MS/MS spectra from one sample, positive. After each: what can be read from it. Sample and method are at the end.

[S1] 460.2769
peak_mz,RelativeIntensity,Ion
70.066,867,C4H8N+
72.081,9999,C4H10N+
74.061,1538,C3H8NO+
84.045,265,
84.081,264,
86.097,2646,C5H12N+
110.072,260,
116.071,450,C5H10NO2+
128.107,180,
129.102,410,C6H13N2O+
136.076,1894,C8H10NO+
143.118,2138,C7H15N2O+
156.077,175,
157.097,284,
171.113,4751,C8H15N2O2+
173.092,812,C7H13N2O3+
173.129,1012,C8H17N2O2+
182.081,305,
183.113,355,
191.103,5478,C7H15N2O4+
201.087,184,
201.124,3115,C9H17N2O3+
225.160,1161,
227.139,185,
233.092,509,C12H13N2O3+
240.134,394,
251.103,567,
258.145,839,C11H20N3O4+
270.181,1273,C13H24N3O3+ loss of C7H14N2O4
272.161,999,C12H22N3O4+ loss of C8H16N2O3
279.098,214,
290.172,334,
329.182,523,C14H25N4O5+ loss of C6H13NO2
353.219,370,
371.229,458,C17H31N4O5+ loss of C3H7NO2
442.268,228,
What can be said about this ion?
Likely formula C20H37N5O7 ([M+H]+, ion C20H38N5O7+). Class: Carboxylic acids and derivatives. (p = 0.97). Eluted at 8.4 min.

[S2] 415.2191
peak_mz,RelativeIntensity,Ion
69.071,110,
70.066,1076,C4H8N+
72.081,2496,C4H10N+
74.061,226,
84.045,179,
84.081,257,
86.097,4401,C5H12N+
87.056,116,
88.040,189,
101.071,168,
102.055,148,
110.072,186,
116.071,5239,C5H10NO2+
120.081,157,
129.102,292,
141.066,166,
143.118,194,
156.077,103,
159.077,437,C6H11N2O3+
171.113,108,
173.129,5053,C8H17N2O2+
187.072,1286,C7H11N2O4+
187.107,211,
201.124,9999,C9H17N2O3+
202.127,113,
215.139,2705,C10H19N2O3+
229.155,341,
255.171,292,
300.192,493,C14H26N3O4+ loss of C4H5NO3
What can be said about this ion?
Likely formula C18H30N4O7 ([M+H]+, ion C18H31N4O7+). (p = 0.95). Eluted at 8.4 min.

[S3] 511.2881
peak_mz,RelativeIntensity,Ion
72.082,292,
84.045,1171,C4H6NO+
84.081,337,
86.097,1265,C5H12N+
88.040,334,
101.071,2047,C4H9N2O+
102.055,351,
110.072,7421,C5H8N3+
116.071,1046,C5H10NO2+
136.076,609,C8H10NO+
138.066,1107,C6H8N3O+
173.075,265,
178.134,1182,C10H16N3+
181.062,418,C8H9N2O3+
195.065,320,
197.129,322,
199.072,240,
201.070,632,
202.072,260,
206.129,357,
213.124,2154,C10H17N2O3+
214.127,505,
214.155,229,
215.140,547,C10H19N2O3+
217.082,1308,C8H13N2O5+
223.155,9999,
243.134,1147,
245.077,953,
251.150,5429,
262.103,363,
304.141,528,
322.151,495,C14H20N5O4+ loss of C9H19NO3
362.182,1814,C17H24N5O4+ loss of C6H15NO3
373.136,409,
380.193,313,
511.292,600,C23H39N6O7+ precursor
Annotation?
Likely formula C23H38N6O7 ([M+H]+, ion C23H39N6O7+). (p = 0.98). Eluted at 8.4 min.

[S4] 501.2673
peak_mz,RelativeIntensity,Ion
70.066,3984,C4H8N+
72.082,1235,C4H10N+
74.061,1093,C3H8NO+
84.045,966,C4H6NO+
84.081,834,C5H10N+
86.097,5737,C5H12N+
101.071,882,C4H9N2O+
110.072,1102,C5H8N3+
116.071,3774,C5H10NO2+
129.103,558,C6H13N2O+
141.066,1124,C6H9N2O2+
143.118,1964,C7H15N2O+
156.076,793,
159.077,1189,C6H11N2O3+
170.093,604,C7H12N3O2+
171.113,934,C8H15N2O2+
172.072,561,C6H10N3O3+
176.103,853,C6H14N3O3+
183.113,1699,C9H15N2O2+
198.088,1610,C8H12N3O3+
199.144,697,C10H19N2O2+
210.088,981,C9H12N3O3+
216.098,1167,C8H14N3O4+
222.112,649,
227.115,1760,
229.094,1452,
255.109,9999,
273.120,3647,C10H17N4O5+
283.177,568,
284.161,1816,C13H22N3O4+
296.172,893,
323.172,1074,
340.198,5942,
341.180,727,C10H25N6O7+ loss of C11H12O
358.209,2220,C15H28N5O5+ loss of C6H9NO3
368.192,1565,
What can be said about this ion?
Likely formula C21H36N6O8 ([M+H]+, ion C21H37N6O8+). Class: Polypeptides. (p = 0.94). Eluted at 8.4 min.

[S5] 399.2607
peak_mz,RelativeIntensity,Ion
70.066,5800,C4H8N+
71.069,172,
72.082,1409,C4H10N+
74.061,236,
84.045,456,C4H6NO+
84.081,742,C5H10N+
86.097,4150,C5H12N+
88.040,263,
101.072,590,C4H9N2O+
102.056,231,
110.072,654,C5H8N3+
114.067,428,C4H8N3O+
116.071,2693,C5H10NO2+
120.081,229,
129.103,1548,C6H13N2O+
130.087,248,
133.061,235,
136.076,284,
139.051,189,
147.113,208,
156.077,386,
157.097,485,C7H13N2O2+
173.092,9999,C7H13N2O3+
185.165,1471,C10H21N2O+
187.108,2309,C8H15N2O3+
195.113,171,
199.181,1362,C11H23N2O+
201.124,171,
205.082,192,
213.128,230,
213.160,1817,C11H21N2O2+ loss of C8H14N2O3
227.176,242,
230.114,455,C9H16N3O4+ loss of C10H19NO
284.197,230,
327.167,459,C14H23N4O5+ loss of C5H12
389.220,186,
What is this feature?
Likely formula C19H34N4O5 ([M+H]+, ion C19H35N4O5+). Class: Polypeptides. (p = 0.94). Eluted at 8.4 min.

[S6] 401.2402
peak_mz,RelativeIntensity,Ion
60.045,236,
70.066,2641,C4H8N+
72.082,5937,C4H10N+
74.061,577,C3H8NO+
84.045,412,C4H6NO+
84.081,798,C5H10N+
86.097,3115,C5H12N+
87.056,209,
87.100,154,
88.040,269,
102.055,274,
110.072,696,C5H8N3+
116.071,6528,C5H10NO2+
120.066,232,
120.081,531,C8H10N+
129.103,547,C6H13N2O+
130.050,192,
130.087,260,
136.076,243,
143.118,465,C7H15N2O+
147.113,182,
156.077,371,
159.078,210,
159.113,4660,C7H15N2O2+
171.113,175,
173.092,866,C7H13N2O3+
173.129,206,
174.096,196,
187.108,9999,C8H15N2O3+
188.112,219,
201.124,343,
215.139,2524,C10H19N2O3+ loss of C8H14N2O3
239.175,162,
241.155,626,C12H21N2O3+ loss of C6H12N2O3
286.177,596,C13H24N3O4+ loss of C5H9NO2
355.206,181,
What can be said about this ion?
Likely formula C18H32N4O6 ([M+H]+, ion C18H33N4O6+). (p = 0.96). Eluted at 8.4 min.

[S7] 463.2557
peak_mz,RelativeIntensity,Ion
70.066,6528,C4H8N+
72.082,1189,C4H10N+
74.061,445,C3H8NO+
84.045,731,C4H6NO+
84.081,602,C5H10N+
86.061,538,C4H8NO+
86.097,1658,C5H12N+
88.040,200,
101.072,222,
102.056,321,
104.053,575,
110.072,912,C5H8N3+
114.067,257,
116.071,2082,C5H10NO2+
120.081,1561,C8H10N+
126.055,389,
129.103,374,
130.050,343,
130.087,251,
136.076,410,C8H10NO+
147.077,217,
156.077,349,
183.113,200,
199.108,487,C9H15N2O3+
212.104,251,
213.124,211,
217.119,9999,C9H17N2O4+
218.122,195,
219.099,219,
219.150,1406,C13H19N2O+
226.119,207,
235.083,235,
247.145,193,
253.093,274,
320.173,238,
437.216,191,
What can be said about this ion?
The ion is C23H35N4O6+. (p = 0.99). Eluted at 8.5 min.

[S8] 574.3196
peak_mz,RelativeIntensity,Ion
84.045,1489,C4H6NO+
86.097,3017,C5H12N+
101.071,2917,C4H9N2O+
110.072,865,C5H8N3+
115.050,1083,C4H7N2O2+
131.082,1119,C5H11N2O2+
132.102,978,C6H14NO2+
159.076,6650,C6H11N2O3+
183.113,1636,C9H15N2O2+
186.087,4799,C7H12N3O3+
200.139,4799,C9H18N3O2+
201.124,1180,C9H17N2O3+
211.108,1265,C10H15N2O3+
213.123,1837,C10H17N2O3+
216.098,2744,C8H14N3O4+
228.134,3149,
230.077,1232,C8H12N3O5+
231.170,933,
233.124,6718,
240.134,1278,
243.109,3125,
245.113,2320,
284.125,1110,C12H18N3O5+
285.156,933,
297.156,1044,
316.162,1549,
326.145,1634,C12H24NO9+
327.130,752,
343.161,948,
344.156,9999,C13H22N5O6+
398.204,2658,C17H28N5O6+ loss of C7H16N2O3
408.188,978,
415.230,1666,C17H31N6O6+ loss of C7H13NO3
425.214,1032,
426.199,1225,C18H28N5O7+ loss of C6H16N2O2
443.225,2106,C18H31N6O7+ loss of C6H13NO2
What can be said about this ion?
Likely formula C24H43N7O9 ([M+H]+, ion C24H44N7O9+). (p = 0.98). Eluted at 8.5 min.

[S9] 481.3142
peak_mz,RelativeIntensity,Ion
70.066,1710,C4H8N+
72.082,950,C4H10N+
84.045,420,C4H6NO+
84.081,597,C5H10N+
86.097,1976,C5H12N+
102.055,402,C4H8NO2+
110.072,6342,C5H8N3+
116.071,764,C5H10NO2+
120.081,841,C8H10N+
129.103,355,
130.050,219,
130.087,217,
136.076,1299,C8H10NO+
138.066,1134,C6H8N3O+
156.077,292,
164.119,983,C9H14N3+
178.134,319,
183.113,236,
185.165,680,C10H21N2O+
192.113,432,C10H14N3O+
199.181,209,
201.124,215,
207.113,659,C11H15N2O2+
209.140,9999,
213.160,620,C11H21N2O2+
215.140,260,
223.156,3098,
229.119,507,C10H17N2O4+
233.165,388,
235.107,244,
237.135,7323,C11H17N4O2+
251.151,2707,C12H19N4O2+
332.209,3308,C17H26N5O2+ loss of C6H15NO3
338.209,243,
346.224,597,C18H28N5O2+ loss of C5H13NO3
350.219,639,C17H28N5O3+ loss of C6H13NO2
Which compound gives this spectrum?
Likely formula C23H40N6O5 ([M+H]+, ion C23H41N6O5+). (p = 0.96). Eluted at 8.5 min.

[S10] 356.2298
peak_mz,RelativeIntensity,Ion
70.066,2369,C4H8N+
72.082,1514,C4H10N+
74.061,240,C3H8NO+
84.045,496,C4H6NO+
84.081,1022,C5H10N+
86.097,2512,C5H12N+
88.040,251,C3H6NO2+
98.061,433,C5H8NO+
100.076,737,C5H10NO+
110.072,803,C5H8N3+
114.067,229,C4H8N3O+
116.071,4953,C5H10NO2+
120.081,351,C8H10N+
126.055,1000,C6H8NO2+
129.103,381,C6H13N2O+
130.087,404,C6H12NO2+
132.102,209,C6H14NO2+
138.055,1374,C7H8NO2+
142.098,2846,C6H12N3O+
153.139,339,C9H17N2+
154.123,340,C9H16NO+
156.077,539,C6H10N3O2+
168.066,488,C8H10NO3+ loss of C8H20N4O
186.076,225,C8H12NO4+ loss of C8H18N4
196.145,1097,C10H18N3O+ loss of C6H12N2O3
199.144,231,C10H19N2O2+ loss of C6H11N3O2
204.087,336,
213.172,695,C10H21N4O+ loss of C6H9NO3
224.140,1297,C11H18N3O2+ loss of C5H12N2O2
241.166,1708,C11H21N4O2+ loss of C5H9NO2
259.177,1307,C11H23N4O3+ loss of C5H7NO
294.182,258,C15H24N3O3+ loss of CH6N2O
297.182,479,C15H25N2O4+ loss of CH5N3
310.213,405,
339.204,333,C16H27N4O4+ loss of NH3
356.229,9999,C16H30N5O4+ precursor
Which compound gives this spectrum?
Likely formula C16H29N5O4 ([M+H]+, ion C16H30N5O4+). (p = 0.99). Eluted at 8.5 min.
Ranked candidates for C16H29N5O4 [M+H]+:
CC(C)C(NC(=O)CCCCN=C(N)N)C(=O)N1CCCC1C(=O)O (in silico), p=0.13
other, p=0.87

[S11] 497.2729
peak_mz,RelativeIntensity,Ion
70.066,2795,C4H8N+
72.082,953,C4H10N+
74.061,461,C3H8NO+
84.045,1037,C4H6NO+
84.081,1032,C5H10N+
86.097,3125,C5H12N+
88.040,621,C3H6NO2+
102.055,812,C4H8NO2+
110.072,9999,C5H8N3+
116.071,1084,C5H10NO2+
120.081,917,C8H10N+
129.103,912,C6H13N2O+
130.087,527,C6H12NO2+
132.102,463,C6H14NO2+
136.076,1526,C8H10NO+
138.066,1006,C6H8N3O+
147.113,545,C6H15N2O2+
156.077,451,C6H10N3O2+
178.134,1055,C10H16N3+
181.062,699,C8H9N2O3+
201.124,574,C9H17N2O3+
206.129,419,C11H16N3O+
213.124,615,C10H17N2O3+
217.082,1433,C8H13N2O5+
223.156,8793,
226.155,384,
229.119,854,C10H17N2O4+
244.166,1268,C11H22N3O3+
247.129,390,
251.151,8432,
253.093,528,C10H13N4O4+
348.167,1722,C16H22N5O4+ loss of C6H15NO3
366.177,897,C16H24N5O5+ loss of C6H13NO2
384.189,449,C16H26N5O6+ loss of C6H11NO
479.261,541,
497.274,953,C22H37N6O7+ precursor
What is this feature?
Likely formula C22H36N6O7 ([M+H]+, ion C22H37N6O7+). Class: Polypeptides. (p = 1.00). Eluted at 8.5 min.

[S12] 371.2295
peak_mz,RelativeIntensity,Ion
55.055,277,
70.066,1201,C4H8N+
72.082,9999,C4H10N+
73.048,325,
74.061,195,
84.045,275,
84.081,319,
86.097,1451,C5H12N+
91.058,343,
102.055,131,
110.072,534,C5H8N3+
116.071,5209,C5H10NO2+
120.081,220,
129.102,2333,C6H13N2O+
130.087,100,
132.102,174,
136.076,698,C8H10NO+
143.118,109,
156.077,218,
157.097,4240,C7H13N2O2+
183.149,139,
197.129,221,
211.145,1095,C11H19N2O2+ loss of C6H12N2O3
215.139,1752,C10H19N2O3+ loss of C7H12N2O2
244.166,114,
256.166,594,C12H22N3O3+ loss of C5H9NO2
269.162,126,
285.010,369,
301.188,119,
325.196,109,
What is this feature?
Likely formula C17H30N4O5 ([M+H]+, ion C17H31N4O5+). Class: Polypeptides. (p = 0.98). Eluted at 8.5 min.
Ranked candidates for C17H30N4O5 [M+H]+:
CC(C)C(N)C(=O)NCC(=O)NC(C(=O)N1CCCC1C(=O)O)C(C)C (in silico), p=0.16
CC(C)C(NC(=O)CN)C(=O)NC(C(=O)N1CCCC1C(=O)O)C(C)C (in silico), p=0.04
other, p=0.80

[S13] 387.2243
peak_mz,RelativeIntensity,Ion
56.050,227,
60.082,147,
70.066,2314,C4H8N+
72.082,774,C4H10N+
74.061,469,C3H8NO+
84.045,313,
84.081,550,C5H10N+
86.097,9999,C5H12N+
87.100,205,
97.029,247,
102.055,165,
104.053,345,
110.072,718,C5H8N3+
116.071,4597,C5H10NO2+
120.081,221,
129.066,132,
129.103,889,C6H13N2O+
130.087,185,
131.082,181,
133.032,208,
147.113,186,
150.059,399,
156.077,150,
159.077,1562,C6H11N2O3+
171.077,169,
197.129,216,
201.124,182,
217.082,168,
227.139,269,
229.155,341,
247.111,149,
256.064,217,
267.124,140,
268.127,154,
272.161,377,
387.228,161,C17H31N4O6+ precursor
Identity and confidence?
Likely formula C17H30N4O6 ([M+H]+, ion C17H31N4O6+). Class: Polypeptides. (p = 0.93). Eluted at 8.5 min.
Ranked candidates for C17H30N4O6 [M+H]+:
CCC(C)C(N)C(=O)NC(CO)C(=O)NC(C)C(=O)N1CCCC1C(=O)O (in silico), p=0.16
other, p=0.84

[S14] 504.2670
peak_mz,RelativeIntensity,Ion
70.066,3659,C4H8N+
72.082,4428,C4H10N+
74.061,1857,C3H8NO+
75.056,687,C2H7N2O+
84.045,1050,C4H6NO+
84.081,875,C5H10N+
86.097,7890,C5H12N+
102.056,795,C4H8NO2+
110.072,950,C5H8N3+
116.071,1568,C5H10NO2+
118.087,1356,C5H12NO2+
129.103,823,C6H13N2O+
130.050,830,C5H8NO3+
132.102,1055,C6H14NO2+
143.118,9999,C7H15N2O+
144.066,1000,C6H10NO3+
157.097,822,C7H13N2O2+
159.077,1037,C6H11N2O3+
171.077,1086,C7H11N2O3+
171.113,4614,C8H15N2O2+
173.129,2651,C8H17N2O2+
183.113,1416,C9H15N2O2+
187.072,1472,C7H11N2O4+
187.108,705,C8H15N2O3+
189.087,4787,C7H13N2O4+
199.072,1016,C8H11N2O4+
201.124,3191,C9H17N2O3+
215.139,791,C10H19N2O3+
217.082,5746,C8H13N2O5+
219.134,1946,C9H19N2O4+
229.119,1589,C10H17N2O4+
240.135,984,C11H18N3O3+
258.145,732,C11H20N3O4+
270.146,756,C12H20N3O4+
286.140,1291,C12H20N3O5+
316.151,1950,C13H22N3O6+ loss of C8H16N2O3
What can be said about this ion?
Likely formula C21H37N5O9 ([M+H]+, ion C21H38N5O9+). Class: Carboxylic acids and derivatives. (p = 0.99). Eluted at 8.6 min.

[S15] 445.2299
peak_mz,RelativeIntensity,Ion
70.066,9999,C4H8N+
72.081,330,
74.061,142,
84.045,145,
84.081,121,
86.097,3493,C5H12N+
90.055,300,
116.071,441,C5H10NO2+
130.050,134,
141.102,154,
156.102,100,
183.113,282,
199.108,631,C9H15N2O3+
199.181,1009,C11H23N2O+
201.087,1172,C8H13N2O4+
201.123,3017,C9H17N2O3+
215.139,210,
217.118,9013,
218.122,137,
227.176,299,
229.118,193,
243.134,261,
Which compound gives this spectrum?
Likely formula C19H32N4O8 ([M+H]+, ion C19H33N4O8+). Class: Polypeptides. (p = 0.98). Eluted at 8.6 min.

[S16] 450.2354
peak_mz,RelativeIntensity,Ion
55.055,236,
70.066,1269,C4H8N+
72.082,6122,C4H10N+
75.056,1529,C2H7N2O+
83.061,323,
84.045,3025,C4H6NO+
84.081,312,
86.097,715,C5H12N+
101.071,9999,C4H9N2O+
102.055,235,
110.072,304,
116.071,452,C5H10NO2+
120.081,1005,C8H10N+
129.066,701,C5H9N2O2+
129.102,813,C6H13N2O+
136.076,390,
141.066,342,
147.077,215,
152.034,203,
157.097,2231,C7H13N2O2+
158.092,254,
166.086,1774,C9H12NO2+
169.061,1902,C7H9N2O3+
174.124,1485,C7H16N3O2+
186.088,3977,C7H12N3O3+
231.113,1634,C13H15N2O2+
257.161,316,
259.108,223,
276.135,3259,C14H18N3O3+ loss of C7H14N2O3
277.118,3403,
285.156,564,C12H21N4O4+ loss of C9H11NO2
288.135,183,
294.145,160,
316.130,157,
317.114,372,
334.140,866,C16H20N3O5+ loss of C5H12N2O
Which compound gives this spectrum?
Likely formula C21H31N5O6 ([M+H]+, ion C21H32N5O6+). Class: Polypeptides. (p = 0.99). Eluted at 8.6 min.
Ranked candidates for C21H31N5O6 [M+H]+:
CC(C)C(N)C(=O)NCC(=O)NC(CCC(N)=O)C(=O)NC(Cc1ccccc1)C(=O)O (in silico), p=0.22
other, p=0.78

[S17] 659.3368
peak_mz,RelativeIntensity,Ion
70.066,1572,C4H8N+
72.082,1258,C4H10N+
84.045,1005,C4H6NO+
86.097,4233,C5H12N+
87.056,1072,C3H7N2O+
102.056,2954,C4H8NO2+
118.087,999,C5H12NO2+
129.066,652,C5H9N2O2+
136.062,1435,C5H6N5+
141.066,692,C6H9N2O2+
147.077,635,C5H11N2O3+
155.118,856,C8H15N2O+
169.061,608,C7H9N2O3+
183.113,1920,C9H15N2O2+
186.088,1501,C7H12N3O3+
189.124,1106,C8H17N2O3+
198.088,1026,C8H12N3O3+
200.140,9999,C9H18N3O2+
211.108,3054,C10H15N2O3+
226.155,680,C11H20N3O2+
228.135,6069,C10H18N3O3+
240.135,517,C11H18N3O3+
243.135,508,C11H19N2O4+
244.093,1445,C9H14N3O5+
254.150,777,C12H20N3O3+
269.125,2556,
287.136,824,
297.120,1557,
298.141,1520,C13H20N3O5+
310.141,848,
315.131,1056,
322.141,751,
339.167,550,
340.153,918,
357.178,2484,
367.163,981,
Which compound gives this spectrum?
Likely formula C27H46N8O11 ([M+H]+, ion C27H47N8O11+). Class: Carboxylic acids and derivatives. (p = 0.99). Eluted at 8.6 min.

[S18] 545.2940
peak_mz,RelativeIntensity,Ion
84.045,1949,C4H6NO+
86.097,9999,C5H12N+
87.056,1209,C3H7N2O+
101.071,2381,C4H9N2O+
102.055,1715,C4H8NO2+
110.072,1737,C5H8N3+
116.071,1824,C5H10NO2+
129.066,1133,C5H9N2O2+
129.103,2059,C6H13N2O+
136.076,1218,C8H10NO+
143.118,1881,C7H15N2O+
157.097,1764,C7H13N2O2+
171.113,2373,C8H15N2O2+
183.113,1162,C9H15N2O2+
186.088,2192,C7H12N3O3+
186.124,1224,C8H16N3O2+
187.072,1531,C7H11N2O4+
197.129,1352,C10H17N2O2+
200.140,2491,C9H18N3O2+
201.087,1496,C8H13N2O4+
201.124,1213,C9H17N2O3+
214.119,1222,C9H16N3O3+
215.139,1942,C10H19N2O3+
217.118,1095,
228.134,2494,C10H18N3O3+
229.119,1698,C10H17N2O4+
229.155,1388,
243.134,1461,C9H17N5O3+•
244.093,1997,
267.109,1174,
285.156,1478,
286.138,1152,C7H20N5O7+
297.120,1789,
315.130,1993,C12H19N4O6+
343.162,2362,C14H23N4O6+
357.177,1490,C15H25N4O6+ loss of C8H16N2O3
Identity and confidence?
The ion is C23H41N6O9+. This ion alone may not settle the call. (p = 0.91). Eluted at 8.6 min.

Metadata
Organism: Mus musculus
Mass spectrometer: Q-Exactive
Study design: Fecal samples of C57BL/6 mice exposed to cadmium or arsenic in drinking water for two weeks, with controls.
Run details: material: feces; method: nanoLC Q-Exactive positive DDA; strain: C57BL/6; time: 2 weeks exposure; medium: drinking water
Study: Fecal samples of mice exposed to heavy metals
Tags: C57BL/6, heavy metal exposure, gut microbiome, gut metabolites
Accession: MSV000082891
